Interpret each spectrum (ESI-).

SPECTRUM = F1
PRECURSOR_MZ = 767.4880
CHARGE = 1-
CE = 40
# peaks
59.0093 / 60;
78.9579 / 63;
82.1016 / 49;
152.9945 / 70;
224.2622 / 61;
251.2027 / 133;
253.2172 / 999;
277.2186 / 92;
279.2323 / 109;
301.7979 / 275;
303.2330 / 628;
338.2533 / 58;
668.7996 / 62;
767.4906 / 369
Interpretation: Level 3: PG 16:1_20:4 | C42H73O10P | [M-H]-. Observed at 3.8 min.
Fragment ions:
767.4906: precursor
303.2330: C20H31O2-
279.2323: C18H31O2-
253.2172: C16H29O2-

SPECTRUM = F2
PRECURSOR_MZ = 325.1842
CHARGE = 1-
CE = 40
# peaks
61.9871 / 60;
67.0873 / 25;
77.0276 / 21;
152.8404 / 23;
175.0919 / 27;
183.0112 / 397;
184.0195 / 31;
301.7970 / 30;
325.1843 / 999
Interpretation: Ion formula C18H29O3S-; adduct and structure open. Confidence 0.94. Observed at 3.9 min.
Fragment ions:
325.1843: precursor
183.0112: C8H7O3S-

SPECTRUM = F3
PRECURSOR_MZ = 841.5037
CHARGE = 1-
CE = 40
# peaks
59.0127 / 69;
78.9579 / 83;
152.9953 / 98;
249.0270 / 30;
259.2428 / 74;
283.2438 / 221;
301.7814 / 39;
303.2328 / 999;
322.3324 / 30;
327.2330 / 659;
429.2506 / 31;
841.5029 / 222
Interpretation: phosphatidylglycerol (or its isomer BMP); PG 20:4_22:6; C48H75O10P; [M-H]-. Double-bond positions are not determined. Observed at 3.8 min.
Fragment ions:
841.5029: precursor
327.2330: C22H31O2-
303.2328: C20H31O2-
259.2428: C19H31-
152.9953: C3H6O5P-

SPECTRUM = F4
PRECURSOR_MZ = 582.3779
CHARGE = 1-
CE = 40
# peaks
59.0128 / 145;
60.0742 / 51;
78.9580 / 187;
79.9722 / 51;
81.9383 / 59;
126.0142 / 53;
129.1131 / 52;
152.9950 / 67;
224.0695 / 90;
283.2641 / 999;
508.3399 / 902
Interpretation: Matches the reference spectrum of LPC 18:0: C26H54NO7P, ion [M+CH3COO]-. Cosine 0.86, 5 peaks. Observed at 2.5 min.
Fragment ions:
508.3399: C25H51NO7P-
283.2641: C18H35O2-
224.0695: C7H15NO5P-
152.9950: C3H6O5P-
78.9580: O3P-

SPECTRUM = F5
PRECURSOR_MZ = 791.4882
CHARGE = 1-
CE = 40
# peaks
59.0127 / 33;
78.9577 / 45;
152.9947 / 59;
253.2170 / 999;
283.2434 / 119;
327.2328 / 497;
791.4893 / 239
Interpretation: [M-H]- of PG 16:1_22:6, C44H73O10P (rule-based lipid annotation). Observed at 3.7 min.
Fragment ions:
791.4893: precursor
327.2328: C22H31O2-
283.2434: C21H31-
253.2170: C16H29O2-
152.9947: C3H6O5P-

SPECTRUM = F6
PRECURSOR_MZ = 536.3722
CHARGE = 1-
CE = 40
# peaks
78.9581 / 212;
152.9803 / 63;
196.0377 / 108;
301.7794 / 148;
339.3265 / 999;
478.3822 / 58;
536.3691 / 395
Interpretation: Lipid: LPE 22:0 (C27H56NO7P, [M-H]-). The spectrum gives chain length, not branching or attachment site. Observed at 3.8 min.
Fragment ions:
536.3691: precursor
339.3265: C22H43O2-
196.0377: C5H11NO5P-
78.9581: O3P-

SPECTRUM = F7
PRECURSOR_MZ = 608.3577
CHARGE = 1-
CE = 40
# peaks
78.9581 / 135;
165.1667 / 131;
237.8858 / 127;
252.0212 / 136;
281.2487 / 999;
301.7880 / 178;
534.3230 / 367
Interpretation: Ion formula C29H55NO10P-; adduct and structure open. Likely class: Glycerophospholipids. Confidence 0.99. Observed at 1.9 min.
Fragment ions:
281.2487: C18H33O2-
78.9581: O3P-

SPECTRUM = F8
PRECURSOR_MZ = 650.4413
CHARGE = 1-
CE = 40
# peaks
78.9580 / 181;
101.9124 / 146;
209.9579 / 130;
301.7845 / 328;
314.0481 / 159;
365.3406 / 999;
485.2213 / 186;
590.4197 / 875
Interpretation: Level 3: LPC 24:1 | C32H64NO7P | [M+HCOO]-. Observed at 3.8 min.
Fragment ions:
590.4197: C31H61NO7P-
78.9580: O3P-

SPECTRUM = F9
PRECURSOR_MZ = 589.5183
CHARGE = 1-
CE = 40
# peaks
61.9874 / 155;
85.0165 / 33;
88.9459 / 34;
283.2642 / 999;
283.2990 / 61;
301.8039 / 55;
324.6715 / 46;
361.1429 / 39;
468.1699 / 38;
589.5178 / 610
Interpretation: Ion formula C36H70NaO4-; adduct and structure open. This ion alone may not settle the call. Confidence 0.96. Observed at 3.5 min.
Fragment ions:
589.5178: precursor
283.2642: C18H35O2-

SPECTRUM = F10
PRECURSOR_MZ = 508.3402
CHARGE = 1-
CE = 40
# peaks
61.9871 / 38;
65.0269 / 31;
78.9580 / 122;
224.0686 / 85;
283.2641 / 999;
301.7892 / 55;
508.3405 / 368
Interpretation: Ion C25H51NO7P-, likely [M-H]- of C25H52NO7P; structure open. Confidence 0.98. Observed at 2.5 min.
Possible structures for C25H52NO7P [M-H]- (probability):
CCCCCCCCCCCCCCCCCC(=O)OCC(O)COP(=O)(O)OCCN(C)C, p=47%
none of these, p=53%
Fragment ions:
508.3405: precursor
283.2641: C18H35O2-
224.0686: C7H15NO5P-
78.9580: O3P-

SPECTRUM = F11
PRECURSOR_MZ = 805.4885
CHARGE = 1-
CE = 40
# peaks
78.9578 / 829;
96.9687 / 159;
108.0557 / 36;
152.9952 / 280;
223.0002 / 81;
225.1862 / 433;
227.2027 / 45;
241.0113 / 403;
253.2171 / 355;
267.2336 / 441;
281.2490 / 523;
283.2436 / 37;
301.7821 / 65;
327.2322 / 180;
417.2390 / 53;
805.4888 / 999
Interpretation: Fragments are those of a phosphatidylinositol. Mass fits PI 32:2, C41H75O13P, as [M-H]-. Observed at 3.9 min.
Fragment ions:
805.4888: precursor
327.2322: C22H31O2-
283.2436: C21H31-
281.2490: C18H33O2-
267.2336: C17H31O2-
253.2171: C16H29O2-
241.0113: C6H10O8P-
225.1862: C14H25O2-
223.0002: C6H8O7P-
152.9952: C3H6O5P-
96.9687: H2O4P-

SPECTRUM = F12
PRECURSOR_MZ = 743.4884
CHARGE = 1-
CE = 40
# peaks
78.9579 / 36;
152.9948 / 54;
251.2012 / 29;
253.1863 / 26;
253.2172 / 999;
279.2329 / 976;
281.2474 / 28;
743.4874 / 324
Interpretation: [M-H]- of PG 16:1_18:2, C40H73O10P (rule-based lipid annotation). Observed at 3.8 min.
Fragment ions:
743.4874: precursor
279.2329: C18H31O2-
253.2172: C16H29O2-
152.9948: C3H6O5P-

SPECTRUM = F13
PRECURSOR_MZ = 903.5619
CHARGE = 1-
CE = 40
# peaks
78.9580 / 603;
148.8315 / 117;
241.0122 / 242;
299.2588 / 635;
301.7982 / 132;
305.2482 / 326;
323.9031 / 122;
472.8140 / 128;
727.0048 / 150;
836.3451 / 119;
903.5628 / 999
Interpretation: Lipid PI 38:3;O (C47H85O14P, [M-H]-); chains and positions are not fixed. Confidence 0.90. Observed at 3.5 min.
Fragment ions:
903.5628: precursor
305.2482: C20H33O2-
299.2588: C18H35O3-
241.0122: C6H10O8P-
78.9580: O3P-

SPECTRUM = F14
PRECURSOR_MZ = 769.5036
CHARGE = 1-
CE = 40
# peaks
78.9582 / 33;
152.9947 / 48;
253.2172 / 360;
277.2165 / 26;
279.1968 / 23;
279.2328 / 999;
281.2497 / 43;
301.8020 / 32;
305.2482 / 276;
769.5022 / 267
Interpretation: [M-H]- of PG 18:2_18:2, C42H75O10P (rule-based lipid annotation). Observed at 4.0 min.
Fragment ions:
769.5022: precursor
305.2482: C20H33O2-
279.2328: C18H31O2-
253.2172: C16H29O2-
152.9947: C3H6O5P-

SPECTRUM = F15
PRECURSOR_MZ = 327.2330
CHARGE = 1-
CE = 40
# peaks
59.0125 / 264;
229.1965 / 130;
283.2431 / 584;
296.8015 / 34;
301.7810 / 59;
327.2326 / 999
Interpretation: Lipid FA 22:6 (C22H32O2, [M-H]-); chains and positions are not fixed. Confidence 0.95. Observed at 2.0 min.
Fragment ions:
327.2326: precursor
283.2431: C21H31-
229.1965: C17H25-

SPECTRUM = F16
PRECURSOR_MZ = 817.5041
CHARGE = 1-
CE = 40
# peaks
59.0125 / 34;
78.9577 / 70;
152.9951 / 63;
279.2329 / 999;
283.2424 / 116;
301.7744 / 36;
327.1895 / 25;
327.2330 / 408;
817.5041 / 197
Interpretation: [M-H]- of PG 18:2_22:6, C46H75O10P (rule-based lipid annotation). Observed at 3.8 min.
Fragment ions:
817.5041: precursor
327.2330: C22H31O2-
283.2424: C21H31-
279.2329: C18H31O2-
152.9951: C3H6O5P-

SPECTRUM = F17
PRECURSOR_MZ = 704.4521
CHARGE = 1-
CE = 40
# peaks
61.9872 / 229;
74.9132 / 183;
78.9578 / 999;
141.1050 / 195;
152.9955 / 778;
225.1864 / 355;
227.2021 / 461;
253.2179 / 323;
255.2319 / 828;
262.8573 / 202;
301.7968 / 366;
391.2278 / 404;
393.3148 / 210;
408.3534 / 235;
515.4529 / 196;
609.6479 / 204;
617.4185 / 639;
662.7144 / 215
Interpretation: PS 30:1, C36H68NO10P, [M-H]-; phosphatidylserine by its class-specific fragments. Observed at 3.9 min.
Fragment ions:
617.4185: C33H62O8P-
255.2319: C16H31O2-
253.2179: C16H29O2-
227.2021: C14H27O2-
225.1864: C14H25O2-
152.9955: C3H6O5P-

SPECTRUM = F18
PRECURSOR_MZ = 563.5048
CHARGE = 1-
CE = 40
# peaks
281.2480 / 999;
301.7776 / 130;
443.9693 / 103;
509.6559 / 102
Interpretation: Ion formula C36H67O4-; adduct and structure open. Confidence 0.98. Observed at 3.0 min.
Fragment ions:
281.2480: C18H33O2-

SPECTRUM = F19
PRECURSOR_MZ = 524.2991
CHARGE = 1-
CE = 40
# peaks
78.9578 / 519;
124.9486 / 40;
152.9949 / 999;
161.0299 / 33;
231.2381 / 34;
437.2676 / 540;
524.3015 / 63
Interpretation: Ion formula C24H47NO9P-; adduct and structure open. Likely class: Glycerophospholipids. Confidence 1.00. Observed at 1.7 min.
Fragment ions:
524.3015: precursor
437.2676: C21H42O7P-
152.9949: C3H6O5P-

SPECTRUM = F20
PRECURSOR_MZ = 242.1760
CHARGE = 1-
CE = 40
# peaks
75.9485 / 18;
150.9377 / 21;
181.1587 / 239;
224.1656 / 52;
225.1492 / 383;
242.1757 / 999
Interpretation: Ion C13H24NO3-, likely [M-H]- of C13H25NO3; structure open. Confidence 1.00. Observed at 3.2 min.
Possible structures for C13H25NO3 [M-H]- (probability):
13-amino-13-oxotridecanoic acid, NC(=O)CCCCCCCCCCCC(=O)O (in silico), p=17%
none of these, p=83%
Fragment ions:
242.1757: precursor
225.1492: C13H21O3-
224.1656: C13H22NO2-
181.1587: C12H21O-

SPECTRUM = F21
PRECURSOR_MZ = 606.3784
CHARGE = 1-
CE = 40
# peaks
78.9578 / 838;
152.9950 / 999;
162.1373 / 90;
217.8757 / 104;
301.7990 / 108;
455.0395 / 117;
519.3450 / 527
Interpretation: Lipid LPS 24:1 (C30H58NO9P, [M-H]-); chains and positions are not fixed. Confidence 0.95. Observed at 3.2 min.
Fragment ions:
519.3450: C27H52O7P-
152.9950: C3H6O5P-

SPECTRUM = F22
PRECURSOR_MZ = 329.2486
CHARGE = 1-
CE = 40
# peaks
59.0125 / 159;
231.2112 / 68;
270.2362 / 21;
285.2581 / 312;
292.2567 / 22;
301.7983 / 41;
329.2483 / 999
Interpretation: Ion C22H33O2-, likely [M-H]- of C22H34O2; structure open. Confidence 0.97. Observed at 2.5 min.
Fragment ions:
329.2483: precursor
285.2581: C21H33-
231.2112: C17H27-

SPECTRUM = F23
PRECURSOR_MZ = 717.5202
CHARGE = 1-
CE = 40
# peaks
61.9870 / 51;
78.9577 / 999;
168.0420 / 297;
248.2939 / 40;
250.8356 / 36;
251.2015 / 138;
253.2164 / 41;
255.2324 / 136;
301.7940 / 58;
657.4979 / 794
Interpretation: Level 3: SM 32:2;O2 | C37H73N2O6P | [M+HCOO]-. Observed at 3.9 min.
Fragment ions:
657.4979: C36H70N2O6P-
255.2324: C16H31O2-
253.2164: C16H29O2-
251.2015: C16H27O2-
168.0420: C4H11NO4P-

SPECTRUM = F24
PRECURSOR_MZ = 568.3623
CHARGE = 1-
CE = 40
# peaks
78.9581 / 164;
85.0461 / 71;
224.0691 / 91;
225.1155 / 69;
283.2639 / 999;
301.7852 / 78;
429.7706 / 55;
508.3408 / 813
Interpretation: LPC 18:0, C26H54NO7P, [M+HCOO]-; lysophosphatidylcholine by its class-specific fragments. Observed at 2.5 min.
Fragment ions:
508.3408: C25H51NO7P-
283.2639: C18H35O2-
224.0691: C7H15NO5P-
78.9581: O3P-

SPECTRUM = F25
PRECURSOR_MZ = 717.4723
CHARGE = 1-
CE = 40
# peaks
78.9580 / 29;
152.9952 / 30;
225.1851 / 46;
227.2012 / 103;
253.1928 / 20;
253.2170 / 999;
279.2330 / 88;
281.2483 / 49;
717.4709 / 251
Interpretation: phosphatidylglycerol (or its isomer BMP); PG 16:1_16:1; C38H71O10P; [M-H]-. Chain lengths come from the fragments; sn-positions and double-bond positions are open. Observed at 3.8 min.
Fragment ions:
717.4709: precursor
281.2483: C18H33O2-
279.2330: C18H31O2-
253.2170: C16H29O2-
227.2012: C14H27O2-
225.1851: C14H25O2-

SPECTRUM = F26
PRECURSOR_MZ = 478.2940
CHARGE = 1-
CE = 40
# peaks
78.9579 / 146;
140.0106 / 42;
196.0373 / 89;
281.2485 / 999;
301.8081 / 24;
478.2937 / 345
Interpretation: [M-H]- of LPE 18:1, C23H46NO7P (rule-based lipid annotation). Observed at 1.9 min.
Fragment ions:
478.2937: precursor
281.2485: C18H33O2-
196.0373: C5H11NO5P-

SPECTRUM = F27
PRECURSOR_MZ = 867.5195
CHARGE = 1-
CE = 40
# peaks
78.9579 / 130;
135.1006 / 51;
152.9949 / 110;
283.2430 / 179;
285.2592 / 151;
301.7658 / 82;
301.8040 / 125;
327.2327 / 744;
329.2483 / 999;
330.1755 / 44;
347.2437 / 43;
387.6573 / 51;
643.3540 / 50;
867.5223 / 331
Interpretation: [M-H]- of PG 22:5_22:6, C50H77O10P (rule-based lipid annotation). Observed at 3.9 min.
Fragment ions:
867.5223: precursor
347.2437: C18H35O6-
329.2483: C22H33O2-
327.2327: C22H31O2-
285.2592: C21H33-
283.2430: C21H31-
152.9949: C3H6O5P-

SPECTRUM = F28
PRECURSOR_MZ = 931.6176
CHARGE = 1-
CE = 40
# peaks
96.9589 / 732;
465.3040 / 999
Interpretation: Ion formula C54H91O8S2-; adduct and structure open. This ion alone may not settle the call. Confidence 0.95. Observed at 3.1 min.
Fragment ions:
465.3040: C27H45O4S-

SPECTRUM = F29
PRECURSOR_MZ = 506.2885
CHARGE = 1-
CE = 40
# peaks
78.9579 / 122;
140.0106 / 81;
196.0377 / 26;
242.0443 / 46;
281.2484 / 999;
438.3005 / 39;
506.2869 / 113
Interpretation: Ion C24H45NO8P-, likely [M-H]- of C24H46NO8P; structure open. Confidence 0.98. Observed at 2.0 min.
Possible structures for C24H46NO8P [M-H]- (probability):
CCCCCCCCC=CCCCCCCCC(=O)OCC(COP(=O)(O)OCCN)OC=O (in silico), p=15%
CCCCCCCCC=CCCCCCCCC(=O)OC(COC=O)COP(=O)(O)OCCN (in silico), p=8%
none of these, p=77%
Fragment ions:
506.2869: precursor
281.2484: C18H33O2-

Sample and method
Source: Homo sapiens; Rickettsia parkeri
MS platform: Thermo Q Exactive HF hybrid Orbitrap
Treatment: Rickettsia parkeri infection
Strain: A549
Time: 4 days
Material: A549 cells
Dataset: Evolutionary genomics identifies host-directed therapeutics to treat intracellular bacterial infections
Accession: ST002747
